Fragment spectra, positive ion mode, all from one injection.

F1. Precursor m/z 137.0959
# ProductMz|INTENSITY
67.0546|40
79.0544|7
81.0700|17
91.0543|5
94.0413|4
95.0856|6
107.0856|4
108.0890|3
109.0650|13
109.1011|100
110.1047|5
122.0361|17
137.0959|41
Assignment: Ion formula C9H13O+; adduct and structure open. (p = 1.00). It comes off at 2.9 min.
Fragment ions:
137.0959 precursor
109.1011 C8H13+ (loss of CO)
109.0650 C7H9O+ (loss of C2H4)
107.0856 C8H11+ (loss of CH2O)
95.0856 C7H11+ (loss of C2H2O)
91.0543 C7H7+ (loss of C2H6O)
81.0700 C6H9+ (loss of C3H4O)
79.0544 C6H7+ (loss of C3H6O)
67.0546 C5H7+ (loss of C4H6O)

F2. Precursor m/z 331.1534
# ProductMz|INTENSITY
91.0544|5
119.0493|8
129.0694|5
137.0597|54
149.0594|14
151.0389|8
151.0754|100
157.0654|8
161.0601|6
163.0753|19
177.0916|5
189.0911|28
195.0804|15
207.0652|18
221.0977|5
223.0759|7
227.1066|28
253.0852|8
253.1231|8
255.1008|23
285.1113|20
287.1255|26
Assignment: Ion formula C19H23O5+; adduct and structure open. (p = 1.00). It comes off at 3.0 min.
Fragment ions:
285.1113 C17H17O4+ (loss of C2H6O)
255.1008 C16H15O3+ (loss of C3H8O2)
253.1231 C17H17O2+ (loss of C2H6O3)
253.0852 C16H13O3+ (loss of C3H10O2)
227.1066 C15H15O2+
207.0652 C11H11O4+
195.0804 C14H11O+
189.0911 C12H13O2+
177.0916 C11H13O2+
163.0753 C10H11O2+
161.0601 C10H9O2+
157.0654 C11H9O+
151.0754 C9H11O2+
151.0389 C8H7O3+
149.0594 C9H9O2+
137.0597 C8H9O2+
129.0694 C10H9+
119.0493 C8H7O+
91.0544 C7H7+

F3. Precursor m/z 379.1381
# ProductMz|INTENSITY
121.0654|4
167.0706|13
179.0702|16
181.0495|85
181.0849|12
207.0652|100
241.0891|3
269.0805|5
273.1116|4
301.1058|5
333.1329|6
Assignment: Likely formula C19H22O8 ([M+H]+, ion C19H23O8+). (p = 0.95). It comes off at 3.0 min.
Candidates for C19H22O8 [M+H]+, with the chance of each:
COc1cc(C(=O)C(CO)c2cc(OC)c(O)c(OC)c2)cc(OC)c1O 0.19
COc1cc(C(=O)C(CO)Oc2c(OC)cccc2OC)cc(OC)c1O 0.07
other 0.74
Fragment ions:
333.1329 C18H21O6+ (loss of CH2O2)
269.0805 C16H13O4+
207.0652 C11H11O4+
181.0849 C10H13O3+
181.0495 C9H9O4+
179.0702 C10H11O3+
167.0706 C9H11O3+

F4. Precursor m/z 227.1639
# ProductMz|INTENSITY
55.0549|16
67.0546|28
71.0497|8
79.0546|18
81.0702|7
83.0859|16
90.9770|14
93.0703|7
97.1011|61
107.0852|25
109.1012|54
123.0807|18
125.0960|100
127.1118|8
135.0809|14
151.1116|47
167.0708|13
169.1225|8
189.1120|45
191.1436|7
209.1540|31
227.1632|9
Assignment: Ion formula C13H23O3+; adduct and structure open. (p = 1.00). It comes off at 3.0 min.
Fragment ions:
227.1632 precursor
209.1540 C13H21O2+ (loss of H2O)
191.1436 C13H19O+ (loss of 2 H2O)
169.1225 C10H17O2+ (loss of C3H6O)
151.1116 C10H15O+ (loss of C3H8O2)
127.1118 C8H15O+
125.0960 C8H13O+
123.0807 C8H11O+
109.1012 C8H13+
107.0852 C8H11+
97.1011 C7H13+
93.0703 C7H9+
83.0859 C6H11+
81.0702 C6H9+
79.0546 C6H7+
71.0497 C4H7O+
67.0546 C5H7+
55.0549 C4H7+

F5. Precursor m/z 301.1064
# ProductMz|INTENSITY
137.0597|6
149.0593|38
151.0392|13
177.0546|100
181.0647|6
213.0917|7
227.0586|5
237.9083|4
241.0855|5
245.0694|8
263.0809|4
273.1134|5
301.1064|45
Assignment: Ion formula C17H17O5+; adduct and structure open. (p = 1.00). It comes off at 3.0 min.
Fragment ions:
301.1064 precursor
241.0855 C15H13O3+ (loss of C2H4O2)
213.0917 C14H13O2+ (loss of C3H4O3)
181.0647 C13H9O+
177.0546 C10H9O3+
151.0392 C8H7O3+
149.0593 C9H9O2+
137.0597 C8H9O2+

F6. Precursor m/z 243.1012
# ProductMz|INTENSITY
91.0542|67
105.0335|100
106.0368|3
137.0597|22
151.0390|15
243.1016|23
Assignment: Ion formula C15H15O3+; adduct and structure open. (p = 1.00). It comes off at 3.1 min.
Fragment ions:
243.1016 precursor
151.0390 C8H7O3+ (loss of C7H8)
137.0597 C8H9O2+
105.0335 C7H5O+
91.0542 C7H7+

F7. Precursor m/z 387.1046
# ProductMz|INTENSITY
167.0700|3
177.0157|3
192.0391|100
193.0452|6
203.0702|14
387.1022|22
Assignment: Likely formula C18H20O8 ([M+Na]+, ion C18H20NaO8+). (p = 0.96). It comes off at 3.2 min.
Fragment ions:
387.1022 precursor
203.0702 C12H11O3+
192.0391 C8H9NaO4+•

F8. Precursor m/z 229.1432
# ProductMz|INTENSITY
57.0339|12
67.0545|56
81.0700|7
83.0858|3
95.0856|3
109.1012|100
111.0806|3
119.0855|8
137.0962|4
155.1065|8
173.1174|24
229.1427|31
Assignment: Likely formula C12H20O4 ([M+H]+, ion C12H21O4+). (p = 0.98). It comes off at 3.2 min.
Fragment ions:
229.1427 precursor
173.1174 C9H17O3+ (loss of C3H4O)
155.1065 C9H15O2+ (loss of C3H6O2)
119.0855 C9H11+
109.1012 C8H13+
81.0700 C6H9+
67.0545 C5H7+
57.0339 C3H5O+

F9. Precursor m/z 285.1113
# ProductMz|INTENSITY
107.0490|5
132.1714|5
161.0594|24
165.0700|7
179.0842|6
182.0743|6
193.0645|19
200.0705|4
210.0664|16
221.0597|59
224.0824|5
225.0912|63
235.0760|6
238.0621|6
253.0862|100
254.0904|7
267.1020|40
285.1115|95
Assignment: Ion formula C17H17O4+; adduct and structure open. (p = 1.00). It comes off at 3.2 min.
Fragment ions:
285.1115 precursor
267.1020 C17H15O3+ (loss of H2O)
253.0862 C16H13O3+ (loss of CH4O)
235.0760 C16H11O2+ (loss of CH6O2)
225.0912 C15H13O2+ (loss of C2H4O2)
221.0597 C15H9O2+ (loss of C2H8O2)
193.0645 C14H9O+ (loss of C3H8O3)
165.0700 C13H9+
161.0594 C10H9O2+
107.0490 C7H7O+

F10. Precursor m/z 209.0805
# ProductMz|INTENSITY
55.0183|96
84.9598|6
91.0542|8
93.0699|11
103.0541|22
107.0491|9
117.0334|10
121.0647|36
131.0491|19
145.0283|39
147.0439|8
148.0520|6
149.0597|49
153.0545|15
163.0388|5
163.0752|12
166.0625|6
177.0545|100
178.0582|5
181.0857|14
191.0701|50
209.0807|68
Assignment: Level 2: Sinapaldehyde | C11H12O4 | [M+H]+ | C(=O)C=Cc1cc(OC)c(O)c(OC)c1. Class: Benzenoids / Phenols. It comes off at 3.2 min.
Fragment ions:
209.0807 precursor
191.0701 C11H11O3+ (loss of H2O)
177.0545 C10H9O3+ feruloyl acylium
153.0545 C8H9O3+ (piece *c1cc(OC)c(O)c(OC)c1)
149.0597 C9H9O2+ (loss of C2H4O2)
147.0439 C9H7O2+ coumaroyl acylium
145.0283 C9H5O2+ (loss of C2H8O2)
131.0491 C9H7O+ (loss of C2H6O3)
121.0647 C8H9O+ (loss of C3H4O3)
117.0334 C8H5O+ (loss of C3H8O3)
107.0491 C7H7O+
103.0541 C8H7+
93.0699 C7H9+
91.0542 C7H7+ benzyl/tropylium
55.0183 C3H3O+

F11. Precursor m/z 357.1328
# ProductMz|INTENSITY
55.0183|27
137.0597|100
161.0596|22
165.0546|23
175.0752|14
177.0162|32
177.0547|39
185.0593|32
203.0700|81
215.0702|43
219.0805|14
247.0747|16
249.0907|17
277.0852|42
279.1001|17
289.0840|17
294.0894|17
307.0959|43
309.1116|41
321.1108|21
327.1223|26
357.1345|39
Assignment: Ion formula C20H21O6+; adduct and structure open. (p = 1.00). It comes off at 3.2 min.
Candidates, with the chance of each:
Balanophonin, COc1cc(C2Oc3c(OC)cc(C=CC=O)cc3C2CO)ccc1O as [M+H]+ 0.17
Erythro-Guaiacylglycerol-beta-coniferyl aldehyde ether, COc1cc(C(O)C(CO)Oc2ccc(C=CC=O)cc2OC)ccc1O as [M+H-H2O]+ 0.04
Pluviatilol, COc1cc(C2OCC3C(c4ccc5c(c4)OCO5)OCC23)ccc1O as [M+H]+ 0.03
other 0.76
Fragment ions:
357.1345 precursor
327.1223 C19H19O5+ (loss of CH2O)
309.1116 C19H17O4+ (loss of CH4O2)
307.0959 C19H15O4+ (loss of CH6O2)
294.0894 C18H14O4+•
277.0852 C18H13O3+ (loss of C2H8O3)
249.0907 C17H13O2+
247.0747 C17H11O2+
219.0805 C16H11O+
215.0702 C13H11O3+
203.0700 C12H11O3+
185.0593 C12H9O2+
177.0547 C10H9O3+
175.0752 C11H11O2+
165.0546 C9H9O3+
161.0596 C10H9O2+
137.0597 C8H9O2+
55.0183 C3H3O+

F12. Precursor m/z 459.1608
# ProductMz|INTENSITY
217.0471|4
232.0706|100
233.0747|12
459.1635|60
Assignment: Likely formula C22H28O9 ([M+Na]+, ion C22H28NaO9+). (p = 0.97). It comes off at 3.3 min.
Candidates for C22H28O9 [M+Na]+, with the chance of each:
COc1cc(C(O)C(CO)Oc2c(OC)cc(C=CCO)cc2OC)cc(OC)c1O 0.49
other 0.51
Fragment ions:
459.1635 precursor
232.0706 C11H13NaO4+•

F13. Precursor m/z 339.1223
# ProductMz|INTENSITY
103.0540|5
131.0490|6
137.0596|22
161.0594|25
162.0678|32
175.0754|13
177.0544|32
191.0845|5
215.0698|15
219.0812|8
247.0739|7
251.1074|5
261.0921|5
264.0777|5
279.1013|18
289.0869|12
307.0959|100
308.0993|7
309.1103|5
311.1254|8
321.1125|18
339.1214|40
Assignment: Ion formula C20H19O5+; adduct and structure open. (p = 1.00). It comes off at 3.3 min.
Fragment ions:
339.1214 precursor
321.1125 C20H17O4+ (loss of H2O)
307.0959 C19H15O4+ (loss of CH4O)
279.1013 C18H15O3+ (loss of C2H4O2)
251.1074 C17H15O2+ (loss of C3H4O3)
219.0812 C16H11O+
215.0698 C13H11O3+
191.0845 C15H11+
177.0544 C10H9O3+
175.0754 C11H11O2+
162.0678 C10H10O2+•
161.0594 C10H9O2+
137.0596 C8H9O2+
131.0490 C9H7O+
103.0540 C8H7+

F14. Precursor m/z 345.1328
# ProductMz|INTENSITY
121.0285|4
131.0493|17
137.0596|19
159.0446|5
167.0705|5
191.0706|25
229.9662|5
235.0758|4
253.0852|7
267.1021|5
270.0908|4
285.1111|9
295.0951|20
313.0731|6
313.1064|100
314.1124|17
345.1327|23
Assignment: Ion formula C19H21O6+; adduct and structure open. (p = 0.99). It comes off at 3.3 min.
Fragment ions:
345.1327 precursor
313.1064 C18H17O5+ (loss of CH4O)
285.1111 C17H17O4+ (loss of C2H4O2)
267.1021 C17H15O3+ (loss of C2H6O3)
253.0852 C16H13O3+ (loss of C3H8O3)
191.0706 C11H11O3+
167.0705 C9H11O3+
159.0446 C10H7O2+
137.0596 C8H9O2+
131.0493 C9H7O+

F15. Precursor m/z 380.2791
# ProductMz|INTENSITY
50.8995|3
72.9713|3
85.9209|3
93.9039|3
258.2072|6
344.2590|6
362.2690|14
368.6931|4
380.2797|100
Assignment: Ion formula C22H38NO4+; adduct and structure open. (p = 0.99). It comes off at 3.3 min.
Fragment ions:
380.2797 precursor
362.2690 C22H36NO3+ (loss of H2O)
344.2590 C22H34NO2+ (loss of 2 H2O)
258.2072 C14H28NO3+

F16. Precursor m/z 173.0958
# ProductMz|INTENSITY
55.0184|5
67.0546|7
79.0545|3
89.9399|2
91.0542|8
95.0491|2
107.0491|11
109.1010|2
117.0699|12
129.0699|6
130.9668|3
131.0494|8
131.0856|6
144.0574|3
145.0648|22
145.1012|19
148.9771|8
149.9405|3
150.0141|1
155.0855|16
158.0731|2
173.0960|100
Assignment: Ion formula C12H13O+; adduct and structure open. (p = 1.00). It comes off at 3.3 min.
Fragment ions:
173.0960 precursor
155.0855 C12H11+ (loss of H2O)
145.1012 C11H13+ (loss of CO)
145.0648 C10H9O+ (loss of C2H4)
144.0574 C10H8O+•
131.0856 C10H11+ (loss of C2H2O)
131.0494 C9H7O+ (loss of C3H6)
129.0699 C10H9+ (loss of C2H4O)
117.0699 C9H9+ (loss of C3H4O)
107.0491 C7H7O+ (loss of C5H6)
95.0491 C6H7O+ (loss of C6H6)
91.0542 C7H7+ (loss of C5H6O)
79.0545 C6H7+ (loss of C6H6O)
67.0546 C5H7+
55.0184 C3H3O+

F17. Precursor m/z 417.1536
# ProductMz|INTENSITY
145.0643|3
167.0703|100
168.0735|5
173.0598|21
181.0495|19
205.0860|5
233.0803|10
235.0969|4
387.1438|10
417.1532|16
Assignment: Ion formula C22H25O8+; adduct and structure open. Class: Furanoid lignans. (p = 0.99). It comes off at 3.4 min.
Candidates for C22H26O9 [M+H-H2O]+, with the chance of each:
Ciwujiatone, COc1cc(C(=O)C2COC(c3cc(OC)c(O)c(OC)c3)C2CO)cc(OC)c1O 0.34
other 0.66
Fragment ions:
417.1532 precursor
387.1438 C21H23O7+ (loss of CH2O)
233.0803 C13H13O4+
205.0860 C12H13O3+
181.0495 C9H9O4+
173.0598 C11H9O2+
167.0703 C9H11O3+

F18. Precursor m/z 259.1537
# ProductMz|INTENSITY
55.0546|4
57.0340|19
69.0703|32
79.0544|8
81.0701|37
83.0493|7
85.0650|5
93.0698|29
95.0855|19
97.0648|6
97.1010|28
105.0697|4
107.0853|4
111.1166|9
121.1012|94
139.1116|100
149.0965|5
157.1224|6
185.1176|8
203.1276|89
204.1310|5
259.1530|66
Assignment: Best ion formula, uncertain: C13H23O5+. (p = 0.88). It comes off at 3.5 min.
Candidates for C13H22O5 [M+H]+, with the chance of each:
10-(oxiran-2-ylmethoxy)-10-oxodecanoic acid, O=C(O)CCCCCCCCC(=O)OCC1CO1 0.25
other 0.75
Fragment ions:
259.1530 precursor
203.1276 C10H19O4+ (loss of C3H4O)
185.1176 C10H17O3+ (loss of C3H6O2)
157.1224 C9H17O2+
149.0965 C10H13O+
139.1116 C9H15O+
121.1012 C9H13+
111.1166 C8H15+
107.0853 C8H11+
97.1010 C7H13+
97.0648 C6H9O+
95.0855 C7H11+
93.0698 C7H9+
85.0650 C5H9O+
83.0493 C5H7O+
81.0701 C6H9+
79.0544 C6H7+
69.0703 C5H9+
57.0340 C3H5O+
55.0546 C4H7+

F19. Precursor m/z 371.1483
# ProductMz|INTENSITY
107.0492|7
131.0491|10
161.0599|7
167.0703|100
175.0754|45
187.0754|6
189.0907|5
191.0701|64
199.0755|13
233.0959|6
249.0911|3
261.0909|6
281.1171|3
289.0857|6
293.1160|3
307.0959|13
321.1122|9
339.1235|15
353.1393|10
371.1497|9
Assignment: Best ion formula, uncertain: C21H23O6+. (p = 0.81). It comes off at 3.6 min.
Fragment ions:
371.1497 precursor
353.1393 C21H21O5+ (loss of H2O)
339.1235 C20H19O5+ (loss of CH4O)
321.1122 C20H17O4+ (loss of CH6O2)
307.0959 C19H15O4+ (loss of C2H8O2)
289.0857 C19H13O3+ (loss of C2H10O3)
261.0909 C18H13O2+
233.0959 C17H13O+
199.0755 C13H11O2+
191.0701 C11H11O3+
189.0907 C12H13O2+
187.0754 C12H11O2+
175.0754 C11H11O2+
167.0703 C9H11O3+
161.0599 C10H9O2+
131.0491 C9H7O+
107.0492 C7H7O+

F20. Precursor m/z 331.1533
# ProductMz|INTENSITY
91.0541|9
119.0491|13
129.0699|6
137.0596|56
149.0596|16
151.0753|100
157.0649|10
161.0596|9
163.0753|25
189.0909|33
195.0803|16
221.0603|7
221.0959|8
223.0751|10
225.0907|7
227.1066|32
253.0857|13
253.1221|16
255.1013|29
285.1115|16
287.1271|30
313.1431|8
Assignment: Ion formula C19H23O5+; adduct and structure open. (p = 1.00). It comes off at 3.6 min.
Fragment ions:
313.1431 C19H21O4+ (loss of H2O)
287.1271 C17H19O4+ (loss of C2H4O)
285.1115 C17H17O4+ (loss of C2H6O)
255.1013 C16H15O3+ (loss of C3H8O2)
253.1221 C17H17O2+ (loss of C2H6O3)
253.0857 C16H13O3+ (loss of C3H10O2)
227.1066 C15H15O2+
225.0907 C15H13O2+
221.0959 C16H13O+
195.0803 C14H11O+
189.0909 C12H13O2+
163.0753 C10H11O2+
161.0596 C10H9O2+
157.0649 C11H9O+
151.0753 C9H11O2+
149.0596 C9H9O2+
137.0596 C8H9O2+
129.0699 C10H9+
119.0491 C8H7O+
91.0541 C7H7+

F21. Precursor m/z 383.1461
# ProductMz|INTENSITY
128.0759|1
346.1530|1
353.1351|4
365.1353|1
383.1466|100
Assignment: Ion formula C20H24NaO6+; adduct and structure open. (p = 0.93). It comes off at 3.6 min.
Fragment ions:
383.1466 precursor
365.1353 C20H22NaO5+ (loss of H2O)
353.1351 C19H22NaO5+ (loss of CH2O)

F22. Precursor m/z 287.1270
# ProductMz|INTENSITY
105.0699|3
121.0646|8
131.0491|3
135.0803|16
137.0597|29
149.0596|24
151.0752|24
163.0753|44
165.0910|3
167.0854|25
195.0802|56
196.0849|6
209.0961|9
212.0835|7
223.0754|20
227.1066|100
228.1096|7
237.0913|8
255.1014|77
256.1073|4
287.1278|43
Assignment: Ion formula C17H19O4+; adduct and structure open. Class: Stilbenes. (p = 1.00) Co-elutes with F20, which gives this ion as a fragment: possibly formed in the source. It comes off at 3.6 min.
Fragment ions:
287.1278 precursor
255.1014 C16H15O3+ (loss of CH4O)
237.0913 C16H13O2+ (loss of CH6O2)
227.1066 C15H15O2+ (loss of C2H4O2)
223.0754 C15H11O2+ (loss of C2H8O2)
209.0961 C15H13O+ (loss of C2H6O3)
195.0802 C14H11O+ (loss of C3H8O3)
167.0854 C13H11+
163.0753 C10H11O2+
151.0752 C9H11O2+
149.0596 C9H9O2+
137.0597 C8H9O2+
135.0803 C9H11O+
121.0646 C8H9O+

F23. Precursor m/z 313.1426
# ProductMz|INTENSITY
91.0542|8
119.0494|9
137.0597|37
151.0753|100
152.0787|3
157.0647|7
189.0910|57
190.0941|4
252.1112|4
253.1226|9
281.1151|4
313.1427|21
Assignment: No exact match. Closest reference: 1-(4-hydroxy-3-methoxyphenyl)-6-methoxy-2,3-dimethyl-3,4-dihydro-1H-naphthalene-2,7-diol, COc1cc(C2c3cc(O)c(OC)cc3CC(C)C2(C)O)ccc1O ([M+H-H2O]+ 327.1591), shifted by -14.0157 (-CH2). (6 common, 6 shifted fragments) Ion formula C19H21O4+. The link is tentative. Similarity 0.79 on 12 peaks. It comes off at 3.6 min.
Fragment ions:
313.1427 precursor
189.0910 C12H13O2+
157.0647 C11H9O+
151.0753 C9H11O2+
137.0597 C8H9O2+
119.0494 C8H7O+
91.0542 C7H7+

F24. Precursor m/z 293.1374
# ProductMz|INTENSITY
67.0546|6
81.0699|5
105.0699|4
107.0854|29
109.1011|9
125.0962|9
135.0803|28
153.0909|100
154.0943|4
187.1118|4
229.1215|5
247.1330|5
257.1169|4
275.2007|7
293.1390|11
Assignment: Best ion formula, uncertain: C16H21O5+. (p = 0.80). It comes off at 3.6 min.
Fragment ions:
293.1390 precursor
247.1330 C15H19O3+ (loss of CH2O2)
229.1215 C15H17O2+ (loss of CH2O2 + H2O)
153.0909 C9H13O2+
135.0803 C9H11O+
125.0962 C8H13O+
109.1011 C8H13+
107.0854 C8H11+
81.0699 C6H9+
67.0546 C5H7+

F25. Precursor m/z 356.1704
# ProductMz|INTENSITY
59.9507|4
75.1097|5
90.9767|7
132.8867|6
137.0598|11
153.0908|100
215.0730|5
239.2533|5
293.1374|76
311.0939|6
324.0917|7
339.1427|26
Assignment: Likely formula C17H22O7 ([M+NH4]+, ion C17H26NO7+). (p = 0.93). It comes off at 3.6 min.
Fragment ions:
339.1427 C17H23O7+ (loss of NH3)
293.1374 C16H21O5+ (loss of CH5NO2)
153.0908 C9H13O2+
137.0598 C8H9O2+

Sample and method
Instrument: Q Exactive
Preparation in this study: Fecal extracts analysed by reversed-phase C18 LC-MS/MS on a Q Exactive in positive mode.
Run type: medium control
Data set: ONR Primary - Rat - fecal
